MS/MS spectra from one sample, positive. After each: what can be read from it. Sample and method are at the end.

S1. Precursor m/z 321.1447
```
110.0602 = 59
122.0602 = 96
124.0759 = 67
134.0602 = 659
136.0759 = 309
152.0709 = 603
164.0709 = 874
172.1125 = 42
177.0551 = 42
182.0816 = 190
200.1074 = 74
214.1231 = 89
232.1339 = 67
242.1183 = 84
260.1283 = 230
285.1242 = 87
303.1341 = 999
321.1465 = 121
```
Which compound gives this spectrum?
The ion is C16H21N2O5+. Confidence 0.94. Retention time: 466 s.
Assigned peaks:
  110.0602 C6H8NO+
  122.0602 C7H8NO+ (loss of C9H13NO4)
  124.0759 C7H10NO+ (loss of C9H11NO4)
  134.0602 C8H8NO+ (loss of C8H13NO4)
  136.0759 C8H10NO+ (loss of C8H11NO4)
  152.0709 C8H10NO2+ (loss of C8H11NO3)
  164.0709 C9H10NO2+ (loss of C7H11NO3)
  172.1125 C12H14N+ (loss of C4H7NO5)
  177.0551 C10H9O3+ (loss of C6H12N2O2)
  182.0816 C9H12NO3+ (loss of C7H9NO2)
  200.1074 C13H14NO+ (loss of C3H7NO4)
  214.1231 C14H16NO+ (loss of C2H5NO4)
  232.1339 C14H18NO2+ (loss of C2H3NO3)
  242.1183 C15H16NO2+ (loss of CH5NO3)
  260.1283 C15H18NO3+ (loss of CH3NO2)
  285.1242 C16H17N2O3+ (loss of 2 H2O)
  303.1341 C16H19N2O4+ (loss of H2O)
  321.1465 C16H21N2O5+ (precursor)
Candidates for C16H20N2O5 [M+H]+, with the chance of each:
  0.07 CC1=C(O)C(=CO)C(CO)=CN1Cc1cnc(C)c(O)c1CO
  0.05 Cc1ncc(CO)c(Cc2nc(C)c(O)c(CO)c2CO)c1O
  0.04 Cc1ncc(Cc2nc(C)c(O)c(CO)c2CO)c(CO)c1O
  0.84 none of these

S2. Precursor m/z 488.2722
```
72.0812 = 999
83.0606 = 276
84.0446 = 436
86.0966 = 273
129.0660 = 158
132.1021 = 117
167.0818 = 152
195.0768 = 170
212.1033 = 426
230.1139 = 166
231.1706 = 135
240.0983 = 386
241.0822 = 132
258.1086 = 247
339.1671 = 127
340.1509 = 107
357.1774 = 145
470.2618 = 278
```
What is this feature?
C21H38N5O8+; most likely C21H37N5O8 as [M+H]+. No structure assigned. Confidence 0.98. Retention time: 468 s.
Assigned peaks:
  72.0812 C4H10N+
  83.0606 C4H7N2+
  84.0446 C4H6NO+
  86.0966 C5H12N+
  129.0660 C5H9N2O2+
  132.1021 C6H14NO2+
  167.0818 C8H11N2O2+
  195.0768 C9H11N2O3+
  212.1033 C9H14N3O3+
  230.1139 C9H16N3O4+
  231.1706 C11H23N2O3+
  240.0983 C10H14N3O4+
  241.0822 C10H13N2O5+
  258.1086 C10H16N3O5+
  339.1671 C15H23N4O5+ (loss of C6H15NO3)
  340.1509 C15H22N3O6+ (loss of C6H16N2O2)
  357.1774 C15H25N4O6+ (loss of C6H13NO2)
  470.2618 C21H36N5O7+ (loss of H2O)

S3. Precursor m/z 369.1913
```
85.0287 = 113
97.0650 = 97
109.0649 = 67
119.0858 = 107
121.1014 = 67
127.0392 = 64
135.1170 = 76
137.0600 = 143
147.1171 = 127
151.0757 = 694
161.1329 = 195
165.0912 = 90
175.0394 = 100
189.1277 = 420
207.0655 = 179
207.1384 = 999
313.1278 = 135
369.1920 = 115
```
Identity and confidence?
The ion is C19H29O7+. Confidence 0.99. Retention time: 470 s.
Assigned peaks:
  85.0287 C4H5O2+
  97.0650 C6H9O+
  109.0649 C7H9O+
  119.0858 C9H11+
  121.1014 C9H13+
  127.0392 C6H7O3+
  135.1170 C10H15+
  137.0600 C8H9O2+
  147.1171 C11H15+
  151.0757 C9H11O2+
  161.1329 C12H17+
  165.0912 C10H13O2+
  175.0394 C10H7O3+ (loss of C9H22O4)
  189.1277 C13H17O+ (loss of C6H12O6)
  207.0655 C11H11O4+ (loss of C8H18O3)
  207.1384 C13H19O2+ (loss of C6H10O5)
  313.1278 C15H21O7+ (loss of C4H8)
  369.1920 C19H29O7+ (precursor)

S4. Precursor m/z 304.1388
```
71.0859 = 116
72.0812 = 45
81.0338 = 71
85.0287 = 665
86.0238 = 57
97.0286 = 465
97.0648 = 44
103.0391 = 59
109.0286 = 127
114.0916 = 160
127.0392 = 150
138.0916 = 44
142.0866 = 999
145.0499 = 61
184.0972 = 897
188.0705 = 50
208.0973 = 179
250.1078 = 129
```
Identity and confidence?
The ion is C13H22NO7+. Confidence 0.98. Retention time: 474 s.
Assigned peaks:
  71.0859 C5H11+
  72.0812 C4H10N+
  81.0338 C5H5O+
  85.0287 C4H5O2+
  86.0238 C3H4NO2+
  97.0286 C5H5O2+
  97.0648 C6H9O+
  103.0391 C4H7O3+
  109.0286 C6H5O2+ (loss of C7H17NO5)
  114.0916 C6H12NO+ (loss of C7H10O6)
  127.0392 C6H7O3+ (loss of C7H15NO4)
  138.0916 C8H12NO+ (loss of C5H10O6)
  142.0866 C7H12NO2+ (loss of C6H10O5)
  145.0499 C6H9O4+ (loss of C7H13NO3)
  184.0972 C9H14NO3+ (loss of C4H8O4)
  188.0705 C11H10NO2+ (loss of C2H12O5)
  208.0973 C11H14NO3+ (loss of C2H8O4)
  250.1078 C13H16NO4+ (loss of 3 H2O)

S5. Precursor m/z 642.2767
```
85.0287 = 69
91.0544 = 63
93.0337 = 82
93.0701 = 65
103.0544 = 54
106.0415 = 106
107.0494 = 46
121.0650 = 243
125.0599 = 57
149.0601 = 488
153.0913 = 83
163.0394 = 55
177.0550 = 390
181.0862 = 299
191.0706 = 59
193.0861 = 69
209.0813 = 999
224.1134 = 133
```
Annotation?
C30H44NO14+; most likely C30H40O14 as [M+NH4]+. No structure assigned. Confidence 0.95. Retention time: 474 s.
Assigned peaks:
  85.0287 C4H5O2+
  91.0544 C7H7+
  93.0337 C6H5O+
  93.0701 C7H9+
  103.0544 C8H7+
  106.0415 C7H6O+•
  107.0494 C7H7O+
  121.0650 C8H9O+
  125.0599 C7H9O2+
  149.0601 C9H9O2+
  153.0913 C9H13O2+
  163.0394 C9H7O3+
  177.0550 C10H9O3+
  181.0862 C10H13O3+
  191.0706 C11H11O3+
  193.0861 C11H13O3+
  209.0813 C11H13O4+
  224.1134 C8H18NO6+

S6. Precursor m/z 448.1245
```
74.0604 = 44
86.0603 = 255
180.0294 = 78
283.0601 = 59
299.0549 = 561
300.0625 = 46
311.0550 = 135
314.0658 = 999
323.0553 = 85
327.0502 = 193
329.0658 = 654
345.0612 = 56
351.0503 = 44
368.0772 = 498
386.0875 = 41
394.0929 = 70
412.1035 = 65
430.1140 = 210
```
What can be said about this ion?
The ion is C21H22NO10+. Confidence 1.00. Retention time: 474 s.
Assigned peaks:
  74.0604 C3H8NO+
  86.0603 C4H8NO+
  180.0294 C8H6NO4+
  283.0601 C16H11O5+ (loss of C5H11NO5)
  299.0549 C16H11O6+ (loss of C5H11NO4)
  311.0550 C17H11O6+ (loss of C4H11NO4)
  314.0658 C16H12NO6+ (loss of C5H10O4)
  323.0553 C18H11O6+ (loss of C3H11NO4)
  327.0502 C17H11O7+ (loss of C4H11NO3)
  329.0658 C17H13O7+ (loss of C4H9NO3)
  345.0612 C17H13O8+ (loss of C4H9NO2)
  351.0503 C19H11O7+ (loss of C2H11NO3)
  368.0772 C19H14NO7+ (loss of C2H8O3)
  386.0875 C19H16NO8+ (loss of C2H6O2)
  394.0929 C21H16NO7+ (loss of 3 H2O)
  412.1035 C21H18NO8+ (loss of 2 H2O)
  430.1140 C21H20NO9+ (loss of H2O)

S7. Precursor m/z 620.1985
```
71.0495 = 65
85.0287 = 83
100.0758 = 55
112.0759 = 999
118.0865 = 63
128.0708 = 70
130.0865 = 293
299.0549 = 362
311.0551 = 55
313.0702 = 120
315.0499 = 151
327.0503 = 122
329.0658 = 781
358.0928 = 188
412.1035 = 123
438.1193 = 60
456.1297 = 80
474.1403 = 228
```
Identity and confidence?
C29H34NO14+; most likely C29H33NO14 as [M+H]+. No structure assigned. Confidence 0.93. Retention time: 474 s.
Assigned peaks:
  71.0495 C4H7O+
  85.0287 C4H5O2+
  100.0758 C5H10NO+
  112.0759 C6H10NO+
  118.0865 C5H12NO2+
  128.0708 C6H10NO2+
  130.0865 C6H12NO2+
  299.0549 C16H11O6+
  311.0551 C17H11O6+
  313.0702 C17H13O6+
  315.0499 C16H11O7+
  327.0503 C17H11O7+
  329.0658 C17H13O7+
  358.0928 C18H16NO7+
  412.1035 C21H18NO8+
  438.1193 C23H20NO8+ (loss of C6H14O6)
  456.1297 C23H22NO9+ (loss of C6H12O5)
  474.1403 C23H24NO10+ (loss of C6H10O4)

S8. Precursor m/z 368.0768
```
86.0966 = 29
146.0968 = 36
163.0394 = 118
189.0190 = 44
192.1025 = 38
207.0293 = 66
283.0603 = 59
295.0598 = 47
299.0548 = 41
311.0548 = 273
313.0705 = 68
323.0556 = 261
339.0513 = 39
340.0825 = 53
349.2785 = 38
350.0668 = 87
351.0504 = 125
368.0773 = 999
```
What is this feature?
The ion is C19H14NO7+. Confidence 0.98. Retention time: 476 s.
Assigned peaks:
  163.0394 C9H7O3+
  207.0293 C10H7O5+ (loss of C9H7NO2)
  283.0603 C16H11O5+ (loss of C3H3NO2)
  295.0598 C17H11O5+ (loss of C2H3NO2)
  299.0548 C16H11O6+ (loss of C3H3NO)
  311.0548 C17H11O6+ (loss of C2H3NO)
  313.0705 C17H13O6+ (loss of C2HNO)
  323.0556 C18H11O6+ (loss of CH3NO)
  339.0513 C18H11O7+ (loss of CH3N)
  340.0825 C18H14NO6+ (loss of CO)
  350.0668 C19H12NO6+ (loss of H2O)
  351.0504 C19H11O7+ (loss of NH3)
  368.0773 C19H14NO7+ (precursor)

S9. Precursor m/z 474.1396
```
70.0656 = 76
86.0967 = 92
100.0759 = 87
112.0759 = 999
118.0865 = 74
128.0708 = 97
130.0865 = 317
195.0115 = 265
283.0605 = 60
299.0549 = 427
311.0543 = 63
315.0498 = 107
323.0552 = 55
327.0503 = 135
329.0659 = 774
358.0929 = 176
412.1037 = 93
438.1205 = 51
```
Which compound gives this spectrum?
The ion is C23H24NO10+. Confidence 0.96. Retention time: 478 s.
Assigned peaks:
  70.0656 C4H8N+
  86.0967 C5H12N+
  100.0759 C5H10NO+
  112.0759 C6H10NO+
  118.0865 C5H12NO2+
  128.0708 C6H10NO2+
  130.0865 C6H12NO2+
  283.0605 C16H11O5+ (loss of C7H13NO5)
  299.0549 C16H11O6+ (loss of C7H13NO4)
  311.0543 C17H11O6+ (loss of C6H13NO4)
  315.0498 C16H11O7+ (loss of C7H13NO3)
  323.0552 C18H11O6+ (loss of C5H13NO4)
  327.0503 C17H11O7+ (loss of C6H13NO3)
  329.0659 C17H13O7+ (loss of C6H11NO3)
  358.0929 C18H16NO7+ (loss of C5H8O3)
  412.1037 C21H18NO8+ (loss of C2H6O2)
  438.1205 C23H20NO8+ (loss of 2 H2O)

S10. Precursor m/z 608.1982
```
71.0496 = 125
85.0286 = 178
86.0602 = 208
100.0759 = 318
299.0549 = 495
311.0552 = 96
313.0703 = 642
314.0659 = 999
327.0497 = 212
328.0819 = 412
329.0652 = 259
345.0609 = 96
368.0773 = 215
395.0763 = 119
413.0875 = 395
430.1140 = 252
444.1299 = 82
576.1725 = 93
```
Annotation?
C28H34NO14+; most likely C28H33NO14 as [M+H]+. No structure assigned. Confidence 0.93. Retention time: 478 s.
Assigned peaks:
  71.0496 C4H7O+
  85.0286 C4H5O2+
  86.0602 C4H8NO+
  100.0759 C5H10NO+
  299.0549 C16H11O6+
  311.0552 C17H11O6+
  313.0703 C17H13O6+
  314.0659 C16H12NO6+
  327.0497 C17H11O7+
  328.0819 C17H14NO6+
  329.0652 C17H13O7+
  345.0609 C17H13O8+
  368.0773 C19H14NO7+
  413.0875 C21H17O9+ (loss of C7H17NO5)
  430.1140 C21H20NO9+ (loss of C7H14O5)
  444.1299 C22H22NO9+ (loss of C6H12O5)
  576.1725 C27H30NO13+ (loss of CH4O)

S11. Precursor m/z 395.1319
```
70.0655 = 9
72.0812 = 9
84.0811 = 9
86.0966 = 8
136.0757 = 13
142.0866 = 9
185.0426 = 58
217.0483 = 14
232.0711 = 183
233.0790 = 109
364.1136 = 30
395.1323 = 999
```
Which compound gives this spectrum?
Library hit: Syringin; C17H24O9; [M+Na]+; COc1cc(C=CCO)cc(OC)c1OC1OC(CO)C(O)C(O)C1O. A positional isomer or stereoisomer could give the same spectrum. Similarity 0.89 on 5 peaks. Retention time: 479 s.
Assigned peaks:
  185.0426 C6H10NaO5+
  217.0483 C10H10NaO4+ (loss of C7H14O5)
  232.0711 C11H13NaO4+•
  233.0790 C11H14NaO4+ (loss of C6H10O5)
  364.1136 C16H21NaO8+•
  395.1323 C17H24NaO9+ (precursor)

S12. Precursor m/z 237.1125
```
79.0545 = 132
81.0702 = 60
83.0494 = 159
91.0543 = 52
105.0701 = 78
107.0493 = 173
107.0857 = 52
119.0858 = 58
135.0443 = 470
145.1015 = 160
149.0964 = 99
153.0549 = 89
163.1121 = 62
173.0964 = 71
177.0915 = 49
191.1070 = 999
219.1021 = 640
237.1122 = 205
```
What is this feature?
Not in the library, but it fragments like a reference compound (CC(C(=O)O)=C1CCC2(C)CCC(=O)C(C)C2C1=O) offset by -28.0313 = -C2H4. That gives C13H16O4 ([M+H]+). The link is tentative. Retention time: 480 s.
Assigned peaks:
  79.0545 C6H7+ (loss of C7H10O4)
  81.0702 C6H9+ (loss of C7H8O4)
  83.0494 C5H7O+ (loss of C8H10O3)
  91.0543 C7H7+ (loss of C6H10O4)
  105.0701 C8H9+ (loss of C5H8O4)
  107.0493 C7H7O+ (loss of C6H10O3)
  107.0857 C8H11+ (loss of C5H6O4)
  119.0858 C9H11+ (loss of C4H6O4)
  145.1015 C11H13+ (loss of C2H4O4)
  149.0964 C10H13O+ (loss of C3H4O3)
  163.1121 C11H15O+ (loss of C2H2O3)
  173.0964 C12H13O+ (loss of CH2O2 + H2O)
  177.0915 C11H13O2+ (loss of C2H4O2)
  191.1070 C12H15O2+ (loss of CH2O2)
  219.1021 C13H15O3+ (loss of H2O)
  237.1122 C13H17O4+ (precursor)

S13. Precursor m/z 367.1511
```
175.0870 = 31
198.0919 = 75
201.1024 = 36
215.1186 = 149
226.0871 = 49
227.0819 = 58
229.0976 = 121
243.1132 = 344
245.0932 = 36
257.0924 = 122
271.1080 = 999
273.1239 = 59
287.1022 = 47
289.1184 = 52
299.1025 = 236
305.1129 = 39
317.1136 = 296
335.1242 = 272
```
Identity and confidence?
C17H23N2O7+; most likely C17H22N2O7 as [M+H]+. No structure assigned. Confidence 0.97. Retention time: 483 s.
Assigned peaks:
  198.0919 C13H12NO+ (loss of C4H11NO6)
  215.1186 C13H15N2O+ (loss of C4H8O6)
  226.0871 C14H12NO2+ (loss of C3H11NO5)
  229.0976 C13H13N2O2+ (loss of C4H10O5)
  243.1132 C14H15N2O2+ (loss of C3H8O5)
  257.0924 C14H13N2O3+ (loss of C3H10O4)
  271.1080 C15H15N2O3+ (loss of C2H8O4)
  273.1239 C15H17N2O3+ (loss of C2H6O4)
  287.1022 C15H15N2O4+ (loss of C2H8O3)
  289.1184 C15H17N2O4+ (loss of C2H6O3)
  299.1025 C16H15N2O4+ (loss of CH8O3)
  317.1136 C16H17N2O5+ (loss of CH6O2)
  335.1242 C16H19N2O6+ (loss of CH4O)

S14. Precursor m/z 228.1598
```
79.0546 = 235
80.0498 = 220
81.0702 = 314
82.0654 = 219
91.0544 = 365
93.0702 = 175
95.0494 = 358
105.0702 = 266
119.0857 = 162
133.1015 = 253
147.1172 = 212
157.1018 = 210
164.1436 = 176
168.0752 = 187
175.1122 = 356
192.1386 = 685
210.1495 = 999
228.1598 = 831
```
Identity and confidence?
The ion is C12H22NO3+. Confidence 0.99. Retention time: 486 s.
Assigned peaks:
  79.0546 C6H7+ (loss of C6H15NO3)
  80.0498 C5H6N+ (loss of C7H16O3)
  81.0702 C6H9+ (loss of C6H13NO3)
  82.0654 C5H8N+ (loss of C7H14O3)
  91.0544 C7H7+ (loss of C5H15NO3)
  93.0702 C7H9+ (loss of C5H13NO3)
  95.0494 C6H7O+ (loss of C6H15NO2)
  105.0702 C8H9+ (loss of C4H13NO3)
  119.0857 C9H11+ (loss of C3H11NO3)
  133.1015 C10H13+ (loss of C2H9NO3)
  147.1172 C11H15+ (loss of CH7NO3)
  157.1018 C12H13+ (loss of H9NO3)
  164.1436 C11H18N+ (loss of CH2O2 + H2O)
  175.1122 C12H15O+ (loss of 2 H2O + NH3)
  192.1386 C12H18NO+ (loss of 2 H2O)
  210.1495 C12H20NO2+ (loss of H2O)
  228.1598 C12H22NO3+ (precursor)

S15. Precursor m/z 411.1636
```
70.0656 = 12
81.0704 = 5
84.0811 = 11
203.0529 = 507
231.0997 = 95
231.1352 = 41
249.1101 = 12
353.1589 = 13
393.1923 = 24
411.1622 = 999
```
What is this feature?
C18H28NaO9+; most likely C18H28O9 as [M+Na]+. No structure assigned. Confidence 0.98. Retention time: 487 s.
Assigned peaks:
  203.0529 C6H12NaO6+
  231.0997 C12H16NaO3+ (loss of C6H12O6)
  231.1352 C13H20NaO2+ (loss of C5H8O7)
  411.1622 C18H28NaO9+ (precursor)
Candidates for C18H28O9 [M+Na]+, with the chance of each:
  0.10 beta-Glucopyranosyl-11-hydroxyjasmonic acid, CC(C=CCC1C(=O)CCC1CC(=O)O)OC1OC(CO)C(O)C(O)C1O
  0.08 CC=CC(CC1C(=O)CCC1CC(=O)O)OC1OC(CO)C(O)C(O)C1O
  0.82 none of these

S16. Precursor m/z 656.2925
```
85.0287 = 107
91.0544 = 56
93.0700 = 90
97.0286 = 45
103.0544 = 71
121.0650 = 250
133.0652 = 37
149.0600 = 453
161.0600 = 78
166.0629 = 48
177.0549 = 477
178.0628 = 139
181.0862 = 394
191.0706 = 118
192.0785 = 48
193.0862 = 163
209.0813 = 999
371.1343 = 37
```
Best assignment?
C31H46NO14+; most likely C31H42O14 as [M+NH4]+. No structure assigned. Confidence 0.97. Retention time: 488 s.
Assigned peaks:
  85.0287 C4H5O2+
  91.0544 C7H7+
  93.0700 C7H9+
  97.0286 C5H5O2+
  103.0544 C8H7+
  121.0650 C8H9O+
  149.0600 C9H9O2+
  161.0600 C10H9O2+
  177.0549 C10H9O3+
  178.0628 C10H10O3+•
  181.0862 C10H13O3+
  191.0706 C11H11O3+
  193.0862 C11H13O3+
  209.0813 C11H13O4+

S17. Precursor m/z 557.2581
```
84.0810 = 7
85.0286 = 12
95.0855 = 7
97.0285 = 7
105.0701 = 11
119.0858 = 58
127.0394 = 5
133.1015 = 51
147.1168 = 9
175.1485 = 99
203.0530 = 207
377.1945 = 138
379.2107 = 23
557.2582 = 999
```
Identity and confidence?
C25H42NaO12+; most likely C25H42O12 as [M+Na]+. No structure assigned. Confidence 0.99. Retention time: 488 s.
Assigned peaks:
  85.0286 C4H5O2+
  105.0701 C8H9+
  119.0858 C9H11+
  133.1015 C10H13+
  147.1168 C11H15+
  175.1485 C13H19+
  203.0530 C6H12NaO6+
  377.1945 C19H30NaO6+ (loss of C6H12O6)
  557.2582 C25H42NaO12+ (precursor)
Candidates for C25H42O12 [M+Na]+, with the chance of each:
  0.47 CC1=C(C=CC(C)OC2OC(CO)C(O)C(O)C2O)C(C)(C)CC(OC2OC(CO)C(O)C(O)C2O)C1
  0.53 none of these

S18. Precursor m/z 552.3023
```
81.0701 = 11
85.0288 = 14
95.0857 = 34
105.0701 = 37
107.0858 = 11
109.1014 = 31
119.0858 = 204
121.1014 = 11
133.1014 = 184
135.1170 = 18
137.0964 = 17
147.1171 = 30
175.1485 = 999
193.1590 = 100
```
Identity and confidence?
C25H46NO12+; most likely C25H42O12 as [M+NH4]+. No structure assigned. Confidence 0.99. Retention time: 488 s.
Assigned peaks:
  119.0858 C9H11+
  133.1014 C10H13+
  175.1485 C13H19+
  193.1590 C13H21O+
Candidates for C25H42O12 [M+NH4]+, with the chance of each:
  0.23 CC1=C(C=CC(C)OC2OC(CO)C(O)C(O)C2O)C(C)(C)CC(OC2OC(CO)C(O)C(O)C2O)C1
  0.06 3-hydroxy-beta-ionol 3-[glucosyl-(1->6)-glucoside], CC1=C(C=CC(C)O)C(C)(C)CC(OC2OC(COC3OC(CO)C(O)C(O)C3O)C(O)C(O)C2O)C1
  0.71 none of these

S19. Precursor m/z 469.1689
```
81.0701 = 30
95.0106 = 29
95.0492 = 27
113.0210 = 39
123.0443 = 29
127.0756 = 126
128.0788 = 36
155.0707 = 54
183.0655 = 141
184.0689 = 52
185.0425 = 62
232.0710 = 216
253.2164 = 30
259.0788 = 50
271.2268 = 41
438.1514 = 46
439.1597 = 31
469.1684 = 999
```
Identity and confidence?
C20H30NaO11+; most likely C20H30O11 as [M+Na]+. No structure assigned. Confidence 0.99. Retention time: 489 s.
Assigned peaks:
  81.0701 C6H9+
  95.0106 C3H4NaO2+
  95.0492 C6H7O+
  113.0210 C3H6NaO3+
  123.0443 C7H7O2+
  127.0756 C7H11O2+
  155.0707 C8H11O3+
  183.0655 C9H11O4+
  185.0425 C6H10NaO5+
  232.0710 C11H13NaO4+•
  253.2164 C16H29O2+
  259.0788 C9H16NaO7+
  438.1514 C19H27NaO10+•
  439.1597 C19H28NaO10+ (loss of CH2O)
  469.1684 C20H30NaO11+ (precursor)
Candidates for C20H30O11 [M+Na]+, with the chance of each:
  0.49 COc1cc(C=CCO)cc(OC)c1OC(CO)COC1OC(CO)C(O)C(O)C1O
  0.51 none of these

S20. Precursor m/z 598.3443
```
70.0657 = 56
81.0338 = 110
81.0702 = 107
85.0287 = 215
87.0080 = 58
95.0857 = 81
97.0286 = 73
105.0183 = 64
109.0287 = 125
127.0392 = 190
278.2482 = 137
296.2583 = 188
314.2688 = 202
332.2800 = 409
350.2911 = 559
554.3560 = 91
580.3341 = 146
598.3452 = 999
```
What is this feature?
The ion is C27H52NO13+. Confidence 0.98. Retention time: 491 s.
Assigned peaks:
  70.0657 C4H8N+
  81.0338 C5H5O+
  81.0702 C6H9+
  85.0287 C4H5O2+
  87.0080 C3H3O3+
  95.0857 C7H11+
  97.0286 C5H5O2+
  105.0183 C3H5O4+
  109.0287 C6H5O2+
  127.0392 C6H7O3+
  278.2482 C18H32NO+
  296.2583 C18H34NO2+
  314.2688 C18H36NO3+
  332.2800 C18H38NO4+
  350.2911 C18H40NO5+
  554.3560 C26H52NO11+ (loss of CO2)
  580.3341 C27H50NO12+ (loss of H2O)
  598.3452 C27H52NO13+ (precursor)

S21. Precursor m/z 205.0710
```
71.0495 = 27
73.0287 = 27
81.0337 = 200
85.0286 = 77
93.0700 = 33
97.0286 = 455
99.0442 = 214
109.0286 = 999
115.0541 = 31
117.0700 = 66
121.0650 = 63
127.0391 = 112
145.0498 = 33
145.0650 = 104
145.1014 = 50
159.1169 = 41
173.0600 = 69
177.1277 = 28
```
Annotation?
The ion is C8H13O6+. Confidence 1.00. Retention time: 493 s.
Assigned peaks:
  81.0337 C5H5O+ (loss of C3H8O5)
  85.0286 C4H5O2+ (loss of C4H8O4)
  97.0286 C5H5O2+ (loss of C3H8O4)
  99.0442 C5H7O2+ (loss of C3H6O4)
  109.0286 C6H5O2+ (loss of C2H8O4)
  127.0391 C6H7O3+ (loss of C2H6O3)
Candidates, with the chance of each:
  0.07 CC(=O)OC(CO)C(O)C(O)C(O)C=O as [M+H-H2O]+
  0.07 CC(=O)OC1C(O)C2COC(O2)C1O as [M+H]+
  0.07 CC(=O)OC1C2OCC(O2)C(O)C1O as [M+H]+
  0.07 (2,4,5,6-tetrahydroxy-1-oxohexan-3-yl) acetate, CC(=O)OC(C(O)C=O)C(O)C(O)CO as [M+H-H2O]+
  0.06 CC(=O)OCC1OC(O)(CO)C(O)C1O as [M+H-H2O]+
  0.66 none of these

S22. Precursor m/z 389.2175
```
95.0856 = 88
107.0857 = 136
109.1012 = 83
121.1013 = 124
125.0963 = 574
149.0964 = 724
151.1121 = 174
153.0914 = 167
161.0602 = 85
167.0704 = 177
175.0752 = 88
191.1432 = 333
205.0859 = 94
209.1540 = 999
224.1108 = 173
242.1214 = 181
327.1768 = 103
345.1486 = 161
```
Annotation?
C19H33O8+; most likely C19H32O8 as [M+H]+. No structure assigned. Confidence 0.94. Retention time: 494 s.
Assigned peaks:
  95.0856 C7H11+
  107.0857 C8H11+
  109.1012 C8H13+
  121.1013 C9H13+
  125.0963 C8H13O+
  149.0964 C10H13O+
  151.1121 C10H15O+
  153.0914 C9H13O2+
  161.0602 C10H9O2+
  167.0704 C9H11O3+
  175.0752 C11H11O2+
  191.1432 C13H19O+ (loss of C6H14O7)
  205.0859 C12H13O3+ (loss of C7H20O5)
  209.1540 C13H21O2+ (loss of C6H12O6)

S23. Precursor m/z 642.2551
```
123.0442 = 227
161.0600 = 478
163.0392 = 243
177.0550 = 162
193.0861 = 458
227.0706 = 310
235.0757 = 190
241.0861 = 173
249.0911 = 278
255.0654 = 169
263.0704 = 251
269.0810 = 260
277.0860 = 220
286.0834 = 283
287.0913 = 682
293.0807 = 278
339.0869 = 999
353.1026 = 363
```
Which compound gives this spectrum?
C33H40NO12+; most likely C33H36O12 as [M+NH4]+. No structure assigned. Confidence 0.95. Retention time: 495 s.
Assigned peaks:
  123.0442 C7H7O2+
  161.0600 C10H9O2+
  163.0392 C9H7O3+
  177.0550 C10H9O3+
  193.0861 C11H13O3+
  227.0706 C14H11O3+
  235.0757 C16H11O2+
  241.0861 C15H13O3+
  249.0911 C17H13O2+
  255.0654 C15H11O4+
  263.0704 C17H11O3+
  269.0810 C16H13O4+
  277.0860 C18H13O3+
  286.0834 C16H14O5+•
  287.0913 C16H15O5+
  293.0807 C18H13O4+
  339.0869 C19H15O6+
  353.1026 C20H17O6+

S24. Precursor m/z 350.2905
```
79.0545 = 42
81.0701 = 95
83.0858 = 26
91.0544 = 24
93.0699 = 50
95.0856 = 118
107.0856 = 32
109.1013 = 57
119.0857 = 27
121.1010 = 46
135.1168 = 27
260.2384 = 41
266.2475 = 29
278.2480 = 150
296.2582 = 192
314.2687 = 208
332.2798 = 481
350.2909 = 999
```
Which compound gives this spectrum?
C18H40NO5+; most likely C18H39NO5 as [M+H]+. No structure assigned. Confidence 0.98. Retention time: 496 s.
Assigned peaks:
  79.0545 C6H7+
  81.0701 C6H9+
  83.0858 C6H11+
  91.0544 C7H7+
  93.0699 C7H9+
  95.0856 C7H11+
  107.0856 C8H11+
  109.1013 C8H13+
  119.0857 C9H11+
  121.1010 C9H13+
  135.1168 C10H15+
  260.2384 C18H30N+ (loss of H10O5)
  266.2475 C17H32NO+ (loss of CH8O4)
  278.2480 C18H32NO+ (loss of H8O4)
  296.2582 C18H34NO2+ (loss of 3 H2O)
  314.2687 C18H36NO3+ (loss of 2 H2O)
  332.2798 C18H38NO4+ (loss of H2O)
  350.2909 C18H40NO5+ (precursor)

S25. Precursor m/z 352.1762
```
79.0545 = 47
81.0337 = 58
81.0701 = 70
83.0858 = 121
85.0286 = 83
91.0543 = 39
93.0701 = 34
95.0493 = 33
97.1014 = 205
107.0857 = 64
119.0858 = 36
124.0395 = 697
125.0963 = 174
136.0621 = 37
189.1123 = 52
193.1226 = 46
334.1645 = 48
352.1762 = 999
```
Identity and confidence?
Level 4: C18H25NO6 | [M+H]+. Retention time: 497 s.
Assigned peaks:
  79.0545 C6H7+
  81.0337 C5H5O+
  81.0701 C6H9+
  83.0858 C6H11+
  85.0286 C4H5O2+
  91.0543 C7H7+
  93.0701 C7H9+
  95.0493 C6H7O+
  97.1014 C7H13+
  107.0857 C8H11+
  119.0858 C9H11+
  124.0395 C6H6NO2+
  125.0963 C8H13O+
  189.1123 C9H17O4+ (loss of C9H9NO2)
  193.1226 C12H17O2+ (loss of C6H9NO4)
  334.1645 C18H24NO5+ (loss of H2O)
  352.1762 C18H26NO6+ (precursor)

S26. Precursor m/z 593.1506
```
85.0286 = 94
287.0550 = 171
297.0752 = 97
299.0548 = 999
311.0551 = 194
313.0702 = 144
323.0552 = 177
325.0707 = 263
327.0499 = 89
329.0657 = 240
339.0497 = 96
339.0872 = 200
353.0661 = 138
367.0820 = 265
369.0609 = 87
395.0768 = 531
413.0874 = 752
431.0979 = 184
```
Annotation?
The ion is C27H29O15+. Likely class: Flavonoids. Confidence 1.00. Retention time: 498 s.
Assigned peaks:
  85.0286 C4H5O2+
  287.0550 C15H11O6+
  297.0752 C17H13O5+
  299.0548 C16H11O6+
  311.0551 C17H11O6+
  313.0702 C17H13O6+
  323.0552 C18H11O6+
  325.0707 C18H13O6+
  327.0499 C17H11O7+
  329.0657 C17H13O7+
  339.0497 C18H11O7+
  339.0872 C19H15O6+
  353.0661 C19H13O7+
  367.0820 C20H15O7+
  369.0609 C19H13O8+
  395.0768 C21H15O8+ (loss of C6H14O7)
  413.0874 C21H17O9+ (loss of C6H12O6)
  431.0979 C21H19O10+ (loss of C6H10O5)

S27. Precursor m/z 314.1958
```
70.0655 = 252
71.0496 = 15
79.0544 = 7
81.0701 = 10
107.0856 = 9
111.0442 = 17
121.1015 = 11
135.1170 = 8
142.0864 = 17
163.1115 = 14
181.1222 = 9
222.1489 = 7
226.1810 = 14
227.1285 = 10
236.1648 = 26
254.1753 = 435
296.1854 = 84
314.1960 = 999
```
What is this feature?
The ion is C16H28NO5+. Confidence 0.99. Retention time: 498 s.
Assigned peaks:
  70.0655 C4H8N+
  142.0864 C7H12NO2+ (loss of C9H16O3)
  236.1648 C14H22NO2+ (loss of C2H6O3)
  254.1753 C14H24NO3+ (loss of C2H4O2)
  296.1854 C16H26NO4+ (loss of H2O)
  314.1960 C16H28NO5+ (precursor)

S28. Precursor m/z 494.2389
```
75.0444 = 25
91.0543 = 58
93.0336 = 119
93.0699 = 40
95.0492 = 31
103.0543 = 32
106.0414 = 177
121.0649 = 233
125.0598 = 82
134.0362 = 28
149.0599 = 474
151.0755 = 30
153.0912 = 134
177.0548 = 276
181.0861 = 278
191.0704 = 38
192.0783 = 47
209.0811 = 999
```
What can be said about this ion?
C25H36NO9+; most likely C25H32O9 as [M+NH4]+. No structure assigned. Confidence 0.98. Retention time: 500 s.
Assigned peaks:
  91.0543 C7H7+
  93.0336 C6H5O+
  93.0699 C7H9+
  106.0414 C7H6O+•
  121.0649 C8H9O+
  125.0598 C7H9O2+
  149.0599 C9H9O2+
  153.0912 C9H13O2+
  177.0548 C10H9O3+
  181.0861 C10H13O3+
  209.0811 C11H13O4+
Candidates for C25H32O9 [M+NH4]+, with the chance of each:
  0.12 COc1cc(C(OC(C)=O)C(C)Oc2c(OC)cc(C=CCO)cc2OC)cc(OC)c1OC
  0.88 none of these

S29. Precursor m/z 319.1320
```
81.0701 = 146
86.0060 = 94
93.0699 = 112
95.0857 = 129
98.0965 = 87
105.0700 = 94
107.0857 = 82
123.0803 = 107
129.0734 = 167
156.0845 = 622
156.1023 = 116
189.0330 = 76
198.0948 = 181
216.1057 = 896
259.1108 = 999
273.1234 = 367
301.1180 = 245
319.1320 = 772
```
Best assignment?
C13H23N2O5S+; most likely C13H22N2O5S as [M+H]+. No structure assigned. Confidence 0.92. Retention time: 501 s.
Assigned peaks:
  81.0701 C6H9+
  86.0060 C3H4NS+
  93.0699 C7H9+
  95.0857 C7H11+
  98.0965 C6H12N+
  105.0700 C8H9+
  107.0857 C8H11+
  123.0803 C8H11O+ (loss of C5H12N2O4S)
  129.0734 C7H13S+ (loss of C6H10N2O5)
  156.0845 C8H14NS+ (loss of C5H9NO5)
  156.1023 C8H14NO2+ (loss of C5H9NO3S)
  189.0330 C6H9N2O3S+ (loss of C7H14O2)
  198.0948 C10H16NOS+ (loss of C3H7NO4)
  216.1057 C10H18NO2S+ (loss of C3H5NO3)
  259.1108 C11H19N2O3S+ (loss of C2H4O2)
  319.1320 C13H23N2O5S+ (precursor)

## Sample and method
Study organism: Solanum lycopersicum
Mass spectrometer: Q Exactive
Study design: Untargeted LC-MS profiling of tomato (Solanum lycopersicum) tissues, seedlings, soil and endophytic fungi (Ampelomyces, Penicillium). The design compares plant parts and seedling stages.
Extract: methanol-water (1:1)
Method: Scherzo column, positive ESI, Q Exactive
Material: soil
Data set: Tomato Endophyte Positive Mode
Keywords: Tomato, Endophyte
Accession: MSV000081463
